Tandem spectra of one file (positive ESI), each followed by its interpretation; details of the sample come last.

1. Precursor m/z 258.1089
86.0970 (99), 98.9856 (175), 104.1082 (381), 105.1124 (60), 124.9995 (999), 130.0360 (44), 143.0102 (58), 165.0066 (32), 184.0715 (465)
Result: Composition C8H21NO6P+; not identified further. Likely class: Glycerophospholipids. Observed at 18 s.

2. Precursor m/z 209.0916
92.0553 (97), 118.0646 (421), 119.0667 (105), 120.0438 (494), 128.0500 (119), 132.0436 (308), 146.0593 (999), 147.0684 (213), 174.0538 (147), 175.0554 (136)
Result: Tentative: Kynurenine (C10H12N2O3, [M+H]+), Nc1ccccc1C(=O)CC(N)C(=O)O, or a close isomer. (Organic oxygen compounds / Organooxygen compounds). Observed at 29 s.

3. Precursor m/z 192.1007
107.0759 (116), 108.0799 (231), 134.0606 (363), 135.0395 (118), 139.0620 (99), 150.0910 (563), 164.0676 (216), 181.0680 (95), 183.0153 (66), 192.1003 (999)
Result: Peaks explained: 150.0910 C9H12NO+, 134.0606 C8H8NO+, 108.0799 C7H10N+. Composition C11H14NO2+; not identified further. Observed at 133 s.

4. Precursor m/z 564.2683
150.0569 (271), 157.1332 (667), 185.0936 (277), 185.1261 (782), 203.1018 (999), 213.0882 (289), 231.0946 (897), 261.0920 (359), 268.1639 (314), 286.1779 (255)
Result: C23H42N5O9S+; most likely C23H41N5O9S as [M+H]+. No structure assigned. Likely class: Carboxylic acids and derivatives. Observed at 164 s.

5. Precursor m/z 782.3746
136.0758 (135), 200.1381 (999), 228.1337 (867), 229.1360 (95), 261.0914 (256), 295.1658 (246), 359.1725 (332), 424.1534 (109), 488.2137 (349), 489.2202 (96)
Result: Assigned ions: 228.1337 C10H18N3O3+, 200.1381 C9H18N3O2+, 136.0758 C8H10NO+. C35H56N7O11S+; most likely C35H55N7O11S as [M+H]+. No structure assigned. Likely class: Carboxylic acids and derivatives. Observed at 234 s.

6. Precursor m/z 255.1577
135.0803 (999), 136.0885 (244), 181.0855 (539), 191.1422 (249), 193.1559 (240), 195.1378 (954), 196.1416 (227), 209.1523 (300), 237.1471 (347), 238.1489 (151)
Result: C14H23O4+; most likely C14H22O4 as [M+H]+. No structure assigned. Observed at 290 s.

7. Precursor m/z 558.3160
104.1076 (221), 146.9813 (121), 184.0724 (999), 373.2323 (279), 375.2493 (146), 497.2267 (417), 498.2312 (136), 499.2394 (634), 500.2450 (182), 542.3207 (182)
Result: Composition C26H50NNaO8P+; not identified further. Likely class: Glycerophospholipids. Observed at 320 s.

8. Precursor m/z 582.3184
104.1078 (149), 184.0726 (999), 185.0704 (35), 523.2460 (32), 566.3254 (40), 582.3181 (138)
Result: Composition C28H50NNaO8P+; not identified further. Likely class: Glycerophospholipids. This ion alone may not settle the call. Observed at 326 s.

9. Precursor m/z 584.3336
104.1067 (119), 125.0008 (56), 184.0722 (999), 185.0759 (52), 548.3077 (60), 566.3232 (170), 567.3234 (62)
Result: Fragments: 566.3232 C30H49NO7P+, 104.1067 C5H14NO+. C30H51NO8P+; most likely C30H50NO8P as [M+H]+. No structure assigned. Likely class: Glycerophospholipids. Observed at 333 s.

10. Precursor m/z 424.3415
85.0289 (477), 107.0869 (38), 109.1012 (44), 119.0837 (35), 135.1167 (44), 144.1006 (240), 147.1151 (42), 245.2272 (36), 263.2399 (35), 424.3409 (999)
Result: C25H46NO4+; most likely C25H46NO4 as [M]+. No structure assigned. Likely class: Fatty Acyls. Observed at 387 s.

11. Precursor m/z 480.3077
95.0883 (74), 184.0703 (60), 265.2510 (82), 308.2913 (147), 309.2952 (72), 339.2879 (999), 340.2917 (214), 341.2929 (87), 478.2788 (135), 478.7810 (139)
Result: Composition C23H47NO7P+; not identified further. Likely class: Glycerophospholipids. Observed at 396 s.

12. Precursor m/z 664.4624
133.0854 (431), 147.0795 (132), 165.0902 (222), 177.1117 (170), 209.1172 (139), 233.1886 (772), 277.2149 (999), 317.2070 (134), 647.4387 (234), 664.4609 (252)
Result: C34H66NO11+; most likely C34H62O11 as [M+NH4]+. No structure assigned. Observed at 397 s.
Candidates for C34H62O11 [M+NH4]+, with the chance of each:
Oxtoxynol-10, CC(C)(C)CC(C)(C)c1ccc(OCCOCCOCCOCCOCCOCCOCCOCCOCCOCCO)cc1: 0.47
CCCCCCCCc1ccc(OCCOCCOCCOCCOCCOCCOCCOCCOCCOCCO)cc1: 0.09
CCCCCC(C)(C)c1ccc(OCCOCCOCCOCCOCCOCCOCCOCCOCCOCCO)cc1: 0.03
none of these: 0.41

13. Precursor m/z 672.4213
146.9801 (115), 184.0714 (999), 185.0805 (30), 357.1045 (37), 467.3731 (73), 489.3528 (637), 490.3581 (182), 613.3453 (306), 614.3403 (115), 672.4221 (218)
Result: Composition C33H64NNaO9P+; not identified further. Likely class: Glycerophospholipids. Observed at 455 s.

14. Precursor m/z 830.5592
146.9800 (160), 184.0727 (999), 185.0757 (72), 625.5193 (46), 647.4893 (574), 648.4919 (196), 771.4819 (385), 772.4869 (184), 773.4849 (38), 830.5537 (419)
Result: Composition C46H82NNaO8P+; not identified further. Likely class: Glycerophospholipids. Observed at 457 s.

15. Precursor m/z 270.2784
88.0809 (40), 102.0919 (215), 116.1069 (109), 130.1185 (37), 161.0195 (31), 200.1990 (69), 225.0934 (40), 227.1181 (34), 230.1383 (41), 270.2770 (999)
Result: C17H36NO+; most likely C17H35NO as [M+H]+. No structure assigned. Observed at 478 s.
Candidates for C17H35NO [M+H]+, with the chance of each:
N-dodecylpentanamide, CCCCCCCCCCCCNC(=O)CCCC: 0.29
amylamine-C12:0, CCCCCCCCCCCC(=O)NCCCCC: 0.09
none of these: 0.62

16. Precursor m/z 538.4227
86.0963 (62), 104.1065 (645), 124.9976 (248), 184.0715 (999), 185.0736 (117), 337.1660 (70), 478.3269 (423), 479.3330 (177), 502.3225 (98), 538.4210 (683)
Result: C28H61NO6P+; most likely C28H60NO6P as [M+H]+. No structure assigned. Likely class: Glycerophospholipids. Observed at 496 s.

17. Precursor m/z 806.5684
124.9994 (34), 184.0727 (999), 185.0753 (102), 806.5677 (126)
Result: phosphatidylcholine; PC 38:6; C46H80NO8P; [M+H]+. Only the total of carbons and double bonds is known. Observed at 525 s.

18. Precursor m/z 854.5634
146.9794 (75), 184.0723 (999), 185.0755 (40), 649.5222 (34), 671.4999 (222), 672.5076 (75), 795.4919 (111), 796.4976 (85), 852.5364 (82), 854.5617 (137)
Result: Composition C48H82NNaO8P+; not identified further. Likely class: Glycerophospholipids. Observed at 541 s.

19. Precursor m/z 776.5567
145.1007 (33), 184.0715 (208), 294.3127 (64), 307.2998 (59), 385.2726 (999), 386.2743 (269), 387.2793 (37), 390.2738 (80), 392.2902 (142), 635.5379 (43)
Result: Fragments: 392.2902 C20H43NO4P+, 294.3127 C20H40N+. Tentative: PE O-40:7 (C45H78NO7P, [M+H]+). Only the total of carbons and double bonds is known. Belongs to ether phosphatidylethanolamine. Observed at 552 s.

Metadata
Species: Mus musculus
Acquired on: impact
Method: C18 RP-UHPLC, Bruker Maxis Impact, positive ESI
Extract: methanol-water (1:1)
Health: colorectal cancer
Material: caecum tissue
Dataset: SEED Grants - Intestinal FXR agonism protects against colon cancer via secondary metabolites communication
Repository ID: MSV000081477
